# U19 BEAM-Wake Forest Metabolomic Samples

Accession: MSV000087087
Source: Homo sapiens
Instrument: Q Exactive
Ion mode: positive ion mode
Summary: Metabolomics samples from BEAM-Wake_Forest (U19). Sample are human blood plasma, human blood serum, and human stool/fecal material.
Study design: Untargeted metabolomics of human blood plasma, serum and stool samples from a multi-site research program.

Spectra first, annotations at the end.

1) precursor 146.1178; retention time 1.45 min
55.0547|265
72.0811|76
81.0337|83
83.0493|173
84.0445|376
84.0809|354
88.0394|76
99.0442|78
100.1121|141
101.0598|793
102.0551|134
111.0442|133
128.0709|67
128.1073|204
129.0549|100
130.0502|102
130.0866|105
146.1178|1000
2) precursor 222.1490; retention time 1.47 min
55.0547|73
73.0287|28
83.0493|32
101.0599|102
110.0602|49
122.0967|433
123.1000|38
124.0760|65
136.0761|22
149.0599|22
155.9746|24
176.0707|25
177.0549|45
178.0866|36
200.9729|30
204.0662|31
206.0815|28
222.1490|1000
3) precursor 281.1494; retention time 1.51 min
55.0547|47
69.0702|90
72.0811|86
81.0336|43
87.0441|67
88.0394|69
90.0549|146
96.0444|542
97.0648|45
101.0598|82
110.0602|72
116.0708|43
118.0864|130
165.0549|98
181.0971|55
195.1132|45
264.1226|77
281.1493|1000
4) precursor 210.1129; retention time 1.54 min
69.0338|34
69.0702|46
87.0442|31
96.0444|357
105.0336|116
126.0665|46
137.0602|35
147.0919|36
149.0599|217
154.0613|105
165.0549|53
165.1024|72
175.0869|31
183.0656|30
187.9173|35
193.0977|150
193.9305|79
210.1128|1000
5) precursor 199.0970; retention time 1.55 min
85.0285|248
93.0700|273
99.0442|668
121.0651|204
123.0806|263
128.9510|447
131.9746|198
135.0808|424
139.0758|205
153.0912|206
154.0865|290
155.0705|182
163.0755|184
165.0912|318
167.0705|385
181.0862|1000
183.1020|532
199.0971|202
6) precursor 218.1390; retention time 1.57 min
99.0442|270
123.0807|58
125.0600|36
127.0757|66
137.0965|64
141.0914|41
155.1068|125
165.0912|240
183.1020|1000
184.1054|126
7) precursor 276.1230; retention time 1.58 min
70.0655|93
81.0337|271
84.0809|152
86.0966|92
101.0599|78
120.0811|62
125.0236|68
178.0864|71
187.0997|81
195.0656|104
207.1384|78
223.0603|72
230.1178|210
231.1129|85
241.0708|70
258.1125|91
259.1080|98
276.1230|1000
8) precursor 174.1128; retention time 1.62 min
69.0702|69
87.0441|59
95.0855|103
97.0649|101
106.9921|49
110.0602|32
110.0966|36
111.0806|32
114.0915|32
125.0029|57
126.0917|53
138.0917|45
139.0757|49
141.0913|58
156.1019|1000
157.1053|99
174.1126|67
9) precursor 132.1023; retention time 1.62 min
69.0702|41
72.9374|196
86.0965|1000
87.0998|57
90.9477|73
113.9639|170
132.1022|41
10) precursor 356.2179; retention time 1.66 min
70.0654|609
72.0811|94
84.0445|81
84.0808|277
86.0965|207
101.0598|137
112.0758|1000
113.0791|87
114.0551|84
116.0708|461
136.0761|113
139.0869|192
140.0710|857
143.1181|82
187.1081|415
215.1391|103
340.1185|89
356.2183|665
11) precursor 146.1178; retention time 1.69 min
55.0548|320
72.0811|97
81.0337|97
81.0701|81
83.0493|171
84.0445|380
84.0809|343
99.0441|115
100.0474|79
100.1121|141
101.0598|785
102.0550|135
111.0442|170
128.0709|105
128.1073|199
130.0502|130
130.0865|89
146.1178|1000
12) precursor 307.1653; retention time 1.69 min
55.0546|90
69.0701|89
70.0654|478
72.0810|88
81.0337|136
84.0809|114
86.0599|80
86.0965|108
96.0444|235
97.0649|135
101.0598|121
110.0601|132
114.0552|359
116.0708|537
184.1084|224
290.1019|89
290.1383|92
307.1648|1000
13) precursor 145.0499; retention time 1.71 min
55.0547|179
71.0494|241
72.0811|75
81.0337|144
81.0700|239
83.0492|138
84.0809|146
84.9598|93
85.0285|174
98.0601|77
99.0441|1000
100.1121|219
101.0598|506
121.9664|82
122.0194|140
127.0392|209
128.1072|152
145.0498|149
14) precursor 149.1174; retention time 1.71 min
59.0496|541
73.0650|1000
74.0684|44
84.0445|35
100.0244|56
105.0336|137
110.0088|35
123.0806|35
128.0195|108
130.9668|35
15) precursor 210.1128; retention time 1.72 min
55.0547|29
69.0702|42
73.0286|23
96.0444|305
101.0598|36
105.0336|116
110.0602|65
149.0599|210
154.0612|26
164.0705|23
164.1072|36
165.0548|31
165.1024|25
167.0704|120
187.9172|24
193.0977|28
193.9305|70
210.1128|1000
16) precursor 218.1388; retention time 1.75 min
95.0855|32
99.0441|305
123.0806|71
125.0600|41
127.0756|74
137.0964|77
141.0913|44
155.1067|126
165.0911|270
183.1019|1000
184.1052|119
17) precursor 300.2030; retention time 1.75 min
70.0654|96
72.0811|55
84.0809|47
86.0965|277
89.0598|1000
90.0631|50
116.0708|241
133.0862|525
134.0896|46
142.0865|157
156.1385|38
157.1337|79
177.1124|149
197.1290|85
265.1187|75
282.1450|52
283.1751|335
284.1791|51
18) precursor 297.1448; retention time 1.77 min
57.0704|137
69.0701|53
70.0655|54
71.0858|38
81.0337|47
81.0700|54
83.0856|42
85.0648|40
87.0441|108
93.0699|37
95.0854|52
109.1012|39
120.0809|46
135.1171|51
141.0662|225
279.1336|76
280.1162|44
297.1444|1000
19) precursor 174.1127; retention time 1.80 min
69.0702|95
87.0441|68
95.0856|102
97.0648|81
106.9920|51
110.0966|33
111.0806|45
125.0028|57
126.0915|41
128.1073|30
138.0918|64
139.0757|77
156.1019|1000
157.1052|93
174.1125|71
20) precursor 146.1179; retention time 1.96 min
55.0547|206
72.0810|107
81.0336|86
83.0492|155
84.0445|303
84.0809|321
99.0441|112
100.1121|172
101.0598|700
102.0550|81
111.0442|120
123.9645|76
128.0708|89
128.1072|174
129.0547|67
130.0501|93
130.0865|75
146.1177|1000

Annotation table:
1 (146.1178): The ion is C7H16NO2+.
Annotated peaks: 55.0547 C4H7+; 72.0811 C4H10N+; 83.0493 C5H7O+; 84.0445 C4H6NO+; 84.0809 C5H10N+; 88.0394 C3H6NO2+; 100.1121 C6H14N+; 101.0598 C5H9O2+; 102.0551 C4H8NO2+; 128.1073 C7H14NO+; 130.0866 C6H12NO2+; 146.1178 C7H16NO2+ (precursor)
2 (222.1490): The ion is C13H20NO2+. (p = 0.93).
Annotated peaks: 55.0547 C4H7+; 73.0287 C3H5O2+; 83.0493 C5H7O+; 101.0599 C5H9O2+; 110.0602 C6H8NO+; 122.0967 C8H12N+; 124.0760 C7H10NO+; 136.0761 C8H10NO+; 149.0599 C9H9O2+; 178.0866 C10H12NO2+; 222.1490 C13H20NO2+ (precursor)
3 (281.1494): The ion is C14H21N2O4+. Likely class: Carboxylic acids and derivatives.
Annotated peaks: 55.0547 C4H7+; 69.0702 C5H9+; 72.0811 C4H10N+; 81.0336 C5H5O+; 87.0441 C4H7O2+; 88.0394 C3H6NO2+; 90.0549 C3H8NO2+; 96.0444 C5H6NO+; 97.0648 C6H9O+; 101.0598 C5H9O2+; 110.0602 C6H8NO+; 116.0708 C5H10NO2+; 118.0864 C5H12NO2+; 165.0549 C9H9O3+; 181.0971 C9H13N2O2+; 195.1132 C10H15N2O2+; 264.1226 C14H18NO4+; 281.1493 C14H21N2O4+ (precursor)
4 (210.1129): The ion is C11H16NO3+. (p = 0.93).
Annotated peaks: 69.0338 C4H5O+; 69.0702 C5H9+; 87.0442 C4H7O2+; 96.0444 C5H6NO+; 105.0336 C7H5O+; 137.0602 C8H9O2+; 149.0599 C9H9O2+; 165.0549 C9H9O3+; 210.1128 C11H16NO3+ (precursor)
5 (199.0970): Likely formula C10H14O4 ([M+H]+, ion C10H15O4+). (p = 0.91).
Annotated peaks: 85.0285 C4H5O2+; 93.0700 C7H9+; 99.0442 C5H7O2+; 121.0651 C8H9O+; 123.0806 C8H11O+; 135.0808 C9H11O+; 139.0758 C8H11O2+; 153.0912 C9H13O2+; 155.0705 C8H11O3+; 163.0755 C10H11O2+; 167.0705 C9H11O3+; 181.0862 C10H13O3+; 199.0971 C10H15O4+ (precursor)
6 (218.1390): Likely formula C10H16O4 ([M+NH4]+, ion C10H20NO4+).
Annotated peaks: 99.0442 C5H7O2+; 123.0807 C8H11O+; 127.0757 C7H11O2+; 137.0965 C9H13O+; 141.0914 C8H13O2+; 155.1068 C9H15O2+; 165.0912 C10H13O2+; 183.1020 C10H15O3+
Ranked candidates for C10H16O4 [M+NH4]+: 6,9-dioxo-decanoic acid, CC(=O)CCC(=O)CCCCC(=O)O (18%); not listed (82%)
7 (276.1230): The ion is C15H18NO4+. (p = 0.98).
Annotated peaks: 70.0655 C4H8N+; 81.0337 C5H5O+; 84.0809 C5H10N+; 86.0966 C5H12N+; 101.0599 C5H9O2+; 120.0811 C8H10N+; 125.0236 C6H5O3+; 178.0864 C10H12NO2+; 187.0997 C12H13NO+•; 195.0656 C10H11O4+; 230.1178 C14H16NO2+; 258.1125 C15H16NO3+; 276.1230 C15H18NO4+ (precursor)
Ranked candidates for C15H17NO4 [M+H]+: O=C(O)C(Cc1ccccc1)NCc1ccc(CO)o1 (7%); CC=CC=CC(=O)NC(Cc1ccc(O)cc1)C(=O)O (4%); not listed (89%)
8 (174.1128): The ion is C8H16NO3+. (p = 0.94).
Annotated peaks: 69.0702 C5H9+; 87.0441 C4H7O2+; 95.0855 C7H11+; 97.0649 C6H9O+; 126.0917 C7H12NO+; 138.0917 C8H12NO+; 139.0757 C8H11O2+; 156.1019 C8H14NO2+; 174.1126 C8H16NO3+ (precursor)
9 (132.1023): Likely formula C6H13NO2 ([M+H]+, ion C6H14NO2+). Likely class: Carboxylic acids and derivatives. (p = 0.99).
Annotated peaks: 69.0702 C5H9+; 86.0965 C5H12N+; 132.1022 C6H14NO2+ (precursor)
Ranked candidates for C6H13NO2 [M+H]+: Leucine, CC(C)CC(N)C(=O)O (23%); Isoleucine, CCC(C)C(N)C(=O)O (12%); Norleucine, CCCCC(N)C(=O)O (5%); not listed (60%)
10 (356.2179): Likely formula C17H29N3O5 ([M+H]+, ion C17H30N3O5+).
Annotated peaks: 70.0654 C4H8N+; 72.0811 C4H10N+; 84.0445 C4H6NO+; 84.0808 C5H10N+; 86.0965 C5H12N+; 101.0598 C5H9O2+; 112.0758 C6H10NO+; 114.0551 C5H8NO2+; 116.0708 C5H10NO2+; 136.0761 C8H10NO+; 139.0869 C7H11N2O+; 140.0710 C7H10NO2+; 143.1181 C7H15N2O+; 187.1081 C8H15N2O3+; 215.1391 C10H19N2O3+; 356.2183 C17H30N3O5+ (precursor)
11 (146.1178): The ion is C7H16NO2+. (p = 1.00).
Annotated peaks: 55.0548 C4H7+; 72.0811 C4H10N+; 81.0701 C6H9+; 83.0493 C5H7O+; 84.0445 C4H6NO+; 84.0809 C5H10N+; 100.1121 C6H14N+; 101.0598 C5H9O2+; 102.0550 C4H8NO2+; 128.1073 C7H14NO+; 130.0865 C6H12NO2+; 146.1178 C7H16NO2+ (precursor)
12 (307.1653): The ion is C16H23N2O4+. Likely class: Carboxylic acids and derivatives.
Annotated peaks: 55.0546 C4H7+; 69.0701 C5H9+; 70.0654 C4H8N+; 72.0810 C4H10N+; 81.0337 C5H5O+; 84.0809 C5H10N+; 86.0599 C4H8NO+; 86.0965 C5H12N+; 96.0444 C5H6NO+; 97.0649 C6H9O+; 101.0598 C5H9O2+; 110.0601 C6H8NO+; 114.0552 C5H8NO2+; 116.0708 C5H10NO2+; 290.1383 C16H20NO4+; 307.1648 C16H23N2O4+ (precursor)
13 (145.0499): Precursor ion composition C6H9O4+; no structure assigned.
Annotated peaks: 55.0547 C4H7+; 71.0494 C4H7O+; 81.0337 C5H5O+; 83.0492 C5H7O+; 85.0285 C4H5O2+; 99.0441 C5H7O2+; 101.0598 C5H9O2+; 127.0392 C6H7O3+; 145.0498 C6H9O4+ (precursor)
14 (149.1174): Likely formula C7H16O3 ([M+H]+, ion C7H17O3+). Likely class: Organooxygen compounds.
Annotated peaks: 59.0496 C3H7O+; 73.0650 C4H9O+
15 (210.1128): The ion is C11H16NO3+. (p = 0.96).
Annotated peaks: 55.0547 C4H7+; 69.0702 C5H9+; 73.0286 C3H5O2+; 96.0444 C5H6NO+; 101.0598 C5H9O2+; 105.0336 C7H5O+; 110.0602 C6H8NO+; 149.0599 C9H9O2+; 164.0705 C9H10NO2+; 164.1072 C10H14NO+; 165.0548 C9H9O3+; 167.0704 C9H11O3+; 210.1128 C11H16NO3+ (precursor)
16 (218.1388): Likely formula C10H16O4 ([M+NH4]+, ion C10H20NO4+). (p = 0.99).
Annotated peaks: 99.0441 C5H7O2+; 123.0806 C8H11O+; 125.0600 C7H9O2+; 127.0756 C7H11O2+; 137.0964 C9H13O+; 141.0913 C8H13O2+; 155.1067 C9H15O2+; 165.0911 C10H13O2+; 183.1019 C10H15O3+
Ranked candidates for C10H16O4 [M+NH4]+: 6,9-dioxo-decanoic acid, CC(=O)CCC(=O)CCCCC(=O)O (18%); not listed (82%)
17 (300.2030): The ion is C12H30NO7+. Likely class: Organooxygen compounds. (p = 1.00).
Annotated peaks: 89.0598 C4H9O2+; 133.0862 C6H13O3+; 283.1751 C12H27O7+
18 (297.1448): Tentative composition C14H21N2O5+.
Annotated peaks: 57.0704 C4H9+; 69.0701 C5H9+; 70.0655 C4H8N+; 71.0858 C5H11+; 81.0337 C5H5O+; 81.0700 C6H9+; 83.0856 C6H11+; 85.0648 C5H9O+; 87.0441 C4H7O2+; 93.0699 C7H9+; 95.0854 C7H11+; 109.1012 C8H13+; 120.0809 C8H10N+; 135.1171 C10H15+; 141.0662 C6H9N2O2+; 279.1336 C14H19N2O4+; 297.1444 C14H21N2O5+ (precursor)
19 (174.1127): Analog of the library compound (CCNCCCCCC(=O)O); mass difference +13.9793, +O -H2. So [M+H]+ of C8H15NO3. The scaffold is a hypothesis.
Annotated peaks: 69.0702 C5H9+; 87.0441 C4H7O2+; 97.0648 C6H9O+; 138.0918 C8H12NO+; 156.1019 C8H14NO2+; 174.1125 C8H16NO3+ (precursor)
20 (146.1179): The ion is C7H16NO2+. (p = 1.00).
Annotated peaks: 55.0547 C4H7+; 72.0810 C4H10N+; 83.0492 C5H7O+; 84.0445 C4H6NO+; 84.0809 C5H10N+; 100.1121 C6H14N+; 101.0598 C5H9O2+; 102.0550 C4H8NO2+; 128.1072 C7H14NO+; 130.0865 C6H12NO2+; 146.1177 C7H16NO2+ (precursor)
